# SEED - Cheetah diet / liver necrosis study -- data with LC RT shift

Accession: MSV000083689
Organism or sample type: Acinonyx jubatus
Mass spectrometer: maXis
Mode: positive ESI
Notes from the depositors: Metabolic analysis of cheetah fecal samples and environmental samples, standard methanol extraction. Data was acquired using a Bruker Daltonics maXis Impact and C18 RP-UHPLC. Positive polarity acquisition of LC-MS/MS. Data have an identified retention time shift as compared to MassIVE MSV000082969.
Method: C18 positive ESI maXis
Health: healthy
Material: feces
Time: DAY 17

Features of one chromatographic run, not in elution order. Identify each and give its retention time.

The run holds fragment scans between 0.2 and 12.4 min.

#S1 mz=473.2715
strong [above 25% of base peak]: 86.0969 [C5H12N+]	129.1018 [C6H13N2O+]	143.1173 [C7H15N2O+]	147.0764 [C5H11N2O3+]	157.0972 [C7H13N2O2+]	171.1128 [C8H15N2O2+]	228.1351
medium [5-25%]: 70.0643 [C4H8N+]	72.0806 [C4H10N+]	144.1192	172.1169	197.1610	201.1228 [C9H17N2O3+]	214.1173 [C9H16N3O3+]	229.1357	246.1449	281.1976 [C16H27NO3+•]	285.1530	299.2089	300.2097	327.2014 [C15H27N4O4+ loss of C5H10N2O3]	455.2607 [C20H35N6O6+ loss of H2O]
#S2 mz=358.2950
strong [above 25% of base peak]: 85.0281 [C4H5O2+]	358.2936 [C20H40NO4+ (precursor)]
medium [5-25%]: 144.1011 [C7H14NO2+]	197.1892 [C13H25O+ loss of C7H15NO3]	299.2227
weak [below 5%]: 86.0326	300.2238
#S3 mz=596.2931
strong [above 25% of base peak]: 596.2927 [C31H37F3N7O2+ (precursor)]
medium [5-25%]: 578.2809 [C31H35F3N7O+ loss of H2O]	594.2789
weak [below 5%]: 299.1357 [C15H18F3N2O+]	399.2102	560.2743 [C31H33F3N7+ loss of 2 H2O]	576.2667	579.2861	593.3608
#S4 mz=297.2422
strong [above 25% of base peak]: 153.1267 [C10H17O+ loss of C8H16O2]	183.1374 [C11H19O2+ loss of C7H14O]
medium [5-25%]: 67.0547 [C5H7+]	79.0533 [C6H7+]	81.0693 [C6H9+]	83.0853 [C6H11+]	93.0688 [C7H9+]	95.0847 [C7H11+]	107.0849 [C8H11+ loss of C10H22O3]	109.1000 [C8H13+ loss of C10H20O3]	119.0852 [C9H11+ loss of C9H22O3]	121.1012 [C9H13+ loss of C9H20O3]	135.1156 [C10H15+ loss of C8H18O3]	149.0973	169.1579 [C11H21O+ loss of C7H12O2]	184.1431	233.2236	251.2367 [C17H31O+ loss of CH2O2]
weak [below 5%]: 123.1152	151.1487	154.1315	279.2333
#S5 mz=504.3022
strong [above 25% of base peak]: 86.0958 [C5H12N+]	129.1020 [C6H13N2O+]	173.0918 [C7H13N2O3+]	185.1643 [C10H21N2O+]	213.1586 [C11H21N2O2+]
medium [5-25%]: 72.0809 [C4H10N+]	136.0745 [C8H10NO+]	143.0802 [C6H11N2O2+]	143.1160	145.0961 [C6H13N2O2+]	157.0972 [C7H13N2O2+]	173.1288	185.0907 [C8H13N2O3+]	186.1703	189.0880 [C10H11N3O+•]	203.1049 [C13H15O2+]	214.1165	214.1635	221.1136	256.1309	274.1368	284.1945 [C14H26N3O3+]
#S6 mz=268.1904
strong [above 25% of base peak]: 150.0906 [C9H12NO+ loss of C6H14O2]	168.1018 [C9H14NO2+ loss of C6H12O]	210.1482 [C12H20NO2+ loss of C3H6O]
medium [5-25%]: 101.0598 [C5H9O2+ loss of C10H17NO]	106.0654 [C7H8N+ loss of C8H18O3]	110.0714	110.0952 [C7H12N+ loss of C8H14O3]	120.0797 [C8H10N+ loss of C7H16O3]	122.0953 [C8H12N+ loss of C7H14O3]	151.0940	192.1386	268.1905 [C15H26NO3+ (precursor)]
weak [below 5%]: 70.0649 [C4H8N+ loss of C11H18O3]	132.0812	135.0810	171.0981	211.1510
#S7 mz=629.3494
strong [above 25% of base peak]: 213.1589 [C11H21N2O2+]	227.1021	316.1503	417.1978
medium [5-25%]: 70.0656 [C4H8N+]	155.0810 [C7H11N2O2+]	171.1134	173.0921 [C7H13N2O3+]	181.0969 [C9H13N2O2+]	185.1641 [C10H21N2O+]	199.1075 [C9H15N2O3+]	201.0856 [C8H13N2O4+]	212.1035	219.0973	269.1215 [C10H21O8+]	317.1527	328.1545 [C20H18N5+]	340.1979	368.1900	418.1964	457.2383 [C19H33N6O7+ loss of C9H16O3]	627.3463
#S8 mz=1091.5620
strong [above 25% of base peak]: 163.0598 [C6H11O5+]	423.3615 [C30H47O+]	424.3672
medium [5-25%]: 141.0183 [C6H5O4+]	145.0492 [C6H9O4+]	159.0271 [C6H7O5+]	177.1640	191.1767	193.1555	203.1776 [C15H23+]	217.1938 [C16H25+]	321.0767	365.3258	405.3521	441.3782	442.3702	555.4138	573.4121	581.3867	599.3970	600.3997	731.4333 [C41H63O11+]
#S9 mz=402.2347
strong [above 25% of base peak]: 86.0960 [C5H12N+]	129.1018 [C6H13N2O+]	132.1010 [C6H14NO2+]	157.0962 [C7H13N2O2+]	189.1223 [C8H17N2O3+]
medium [5-25%]: 72.0805 [C4H10N+]	87.0556 [C3H7N2O+]	115.0495 [C4H7N2O2+]	130.1054	141.1014 [C7H13N2O+]	143.1180 [C7H15N2O+]	169.0961 [C8H13N2O2+]	190.1271	201.1222 [C9H17N2O3+]	214.1173 [C9H16N3O3+ loss of C8H16N2O3]	228.1348	246.1439 [C10H20N3O4+ loss of C7H12N2O2]	256.1308	384.2254
weak [below 5%]: 167.0817 [C8H11N2O2+]
#S10 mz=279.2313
strong [above 25% of base peak]: 81.0695 [C6H9+ loss of C12H22O2]	95.0848 [C7H11+ loss of C11H20O2]	109.0998 [C8H13+ loss of C10H18O2]	123.1165 [C9H15+ loss of C9H16O2]
medium [5-25%]: 67.0549 [C5H7+]	79.0547 [C6H7+]	83.0857 [C6H11+ loss of C12H20O2]	91.0525	96.0869	97.1012 [C7H13+ loss of C11H18O2]	107.0843 [C8H11+ loss of C10H20O2]	110.1057	119.0846 [C9H11+ loss of C9H20O2]	121.1000 [C9H13+ loss of C9H18O2]	123.0793 [C8H11O+ loss of C10H20O]	131.0846 [C10H11+ loss of C8H20O2]	135.1167 [C10H15+ loss of C8H16O2]	137.1305	149.0210	149.1339	161.1304
#S11 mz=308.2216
strong [above 25% of base peak]: 290.2111 [C18H28NO2+ loss of H2O]	308.2217 [C18H30NO3+ (precursor)]
medium [5-25%]: 136.0757 [C8H10NO+ loss of C10H20O2]	179.1302 [C11H17NO+•]	192.1377 [C12H18NO+ loss of C6H12O2]	262.2175	291.2160
weak [below 5%]: 122.0590 [C7H8NO+ loss of C11H22O2]	123.0679	137.0827
#S12 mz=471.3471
strong [above 25% of base peak]: 95.0852 [C7H11+]	107.0855 [C8H11+]	109.1008 [C8H13+]	133.1008 [C10H13+]	145.1017	147.1162 [C11H15+]	159.1170 [C12H15+]	161.1315 [C12H17+]	171.1145	173.1313 [C13H17+]	175.1470 [C13H19+]	185.1328	187.1484	191.1438	199.1462	215.1776 [C16H23+]	227.1789 [C17H23+]	229.1946 [C17H25+]	241.1943 [C18H25+]	295.2422	313.2506 [C22H33O+ loss of C8H14O3]	435.3267
#S13 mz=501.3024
strong [above 25% of base peak]: 129.1015 [C6H13N2O+]	143.1181 [C7H15N2O+]	157.0971 [C7H13N2O2+]	171.1130 [C8H15N2O2+]	175.1070 [C7H15N2O3+]	228.1339 [C10H18N3O3+]	299.2079
medium [5-25%]: 70.0659	72.0816	86.0963 [C5H12N+]	110.0699 [C5H8N3+]	116.0705 [C5H10NO2+]	172.1153	185.0915 [C8H13N2O3+]	197.1652	225.1611	229.1394	281.1964 [C14H25N4O2+]	282.1916 [C13H24N5O2+]	313.1845 [C14H25N4O4+ loss of C8H16N2O3]	344.1801 [C15H26N3O6+ loss of C7H15N3O]	483.2897 [C22H39N6O6+ loss of H2O]
#S14 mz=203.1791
strong [above 25% of base peak]: 105.0695 [C8H9+ loss of C7H14]	119.0854 [C9H11+ loss of C6H12]	131.0855 [C10H11+ loss of C5H12]	145.1007 [C11H13+ loss of C4H10]	147.1159 [C11H15+ loss of C4H8]
medium [5-25%]: 79.0551	81.0704 [C6H9+ loss of C9H14]	91.0540 [C7H7+ loss of C8H16]	93.0687 [C7H9+ loss of C8H14]	95.0841 [C7H11+ loss of C8H12]	103.0540 [C8H7+ loss of C7H16]	106.0734	107.0852 [C8H11+ loss of C7H12]	117.0677	120.0893	133.1004 [C10H13+ loss of C5H10]	146.1040	148.1203	159.1149	160.1231	203.1758
weak [below 5%]: 173.1289
#S15 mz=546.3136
strong [above 25% of base peak]: 185.1643 [C10H21N2O+]	201.1225 [C9H17N2O3+]	213.1590 [C11H21N2O2+]	229.1172 [C10H17N2O4+]	342.2042 [C21H28NO3+]
medium [5-25%]: 72.0804 [C4H10N+]	86.0956 [C5H12N+]	102.0553 [C4H8NO2+]	106.0500 [C3H8NO3+]	110.0713 [C5H8N3+]	129.1018 [C6H13N2O+]	155.0816 [C7H11N2O2+]	183.1115 [C9H15N2O2+]	186.1678	187.1057	202.1256	205.1171 [C8H17N2O4+]	211.1079	214.1615	343.2038	441.2702
weak [below 5%]: 70.0641 [C4H8N+]

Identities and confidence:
S1 (473.2715): Ion C20H37N6O7+, likely [M+H]+ of C20H36N6O7; structure open. Class: Polypeptides. Retention 2.9 min.
Chance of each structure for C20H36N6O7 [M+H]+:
- CC(C)CC(NC(=O)CN)C(=O)NCC(=O)NC(C(=O)NCC(=O)NC(C)C(=O)O)C(C)C (in silico), p=0.11
- not listed, p=0.89
S2 (358.2950): Composition C20H40NO4+; not identified further. Retention 5.8 min.
S3 (596.2931): Formula only (level 4): C31H36F3N7O2, [M+H]+. Retention 5.2 min.
S4 (297.2422): Composition C18H33O3+; not identified further. Retention 7.2 min.
S5 (504.3022): Ion C22H42N5O8+, likely [M+H]+ of C22H41N5O8; structure open. Retention 2.5 min.
S6 (268.1904): Ion formula probably C15H26NO3+. Retention 2.7 min.
S7 (629.3494): Ion C28H49N6O10+, likely [M+H]+ of C28H48N6O10; structure open. Retention 3.0 min.
S8 (1091.5620): Ion C53H87O23+, likely [M+H]+ of C53H86O23; structure open. Retention 4.5 min.
Chance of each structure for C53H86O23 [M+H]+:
- CC1(C)CC(OC2OCC(O)C(O)C2O)C2(C)CCC3(C)C(=CCC4C5(C)CCC(OC6OC(C(=O)O)C(O)C(O)C6OC6OC(CO)C(O)C(O)C6OC6OC(CO)C(O)C(O)C6O)C(C)(CO)C5CCC43C)C2C1 (in silico), p=0.09
- CC1(C)CC2C3=CCC4C5(C)CCC(OC6OC(C(=O)O)C(O)C(O)C6OC6OC(CO)C(O)C(O)C6OC6OC(CO)C(O)C(O)C6O)C(C)(CO)C5CCC4(C)C3(C)CCC2(C)CC1OC1OCC(O)C(O)C1O, p=0.08
- not listed, p=0.83
S9 (402.2347): Ion C17H32N5O6+, likely [M+H]+ of C17H31N5O6; structure open. Retention 2.9 min.
Chance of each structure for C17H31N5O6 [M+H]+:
- CC(C)CC(NC(=O)CNC(=O)CNC(=O)C(NC(=O)CN)C(C)C)C(=O)O (in silico), p=0.19
- not listed, p=0.81
S10 (279.2313): Composition C18H31O2+; not identified further. Retention 7.8 min.
S11 (308.2216): Ion C18H30NO3+, likely [M+H]+ of C18H29NO3; structure open. Retention 4.3 min.
S12 (471.3471): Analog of Trametenolic acid (CC(C)=CCCC(C(=O)O)C1CCC2(C)C3=C(CCC12C)C1(C)CCC(O)C(C)(C)C1CC3); mass difference +13.9793, +O -H2. (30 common, 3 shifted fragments) That gives C30H46O4 ([M+H]+). The link is tentative. Retention 8.0 min.
S13 (501.3024): Ion C22H41N6O7+, likely [M+H]+ of C22H40N6O7; structure open. Retention 3.3 min.
S14 (203.1791): Composition C15H23+; not identified further. Retention 5.3 min.
S15 (546.3136): Ion C24H44N5O9+, likely [M+H]+ of C24H43N5O9; structure open. Retention 2.8 min.
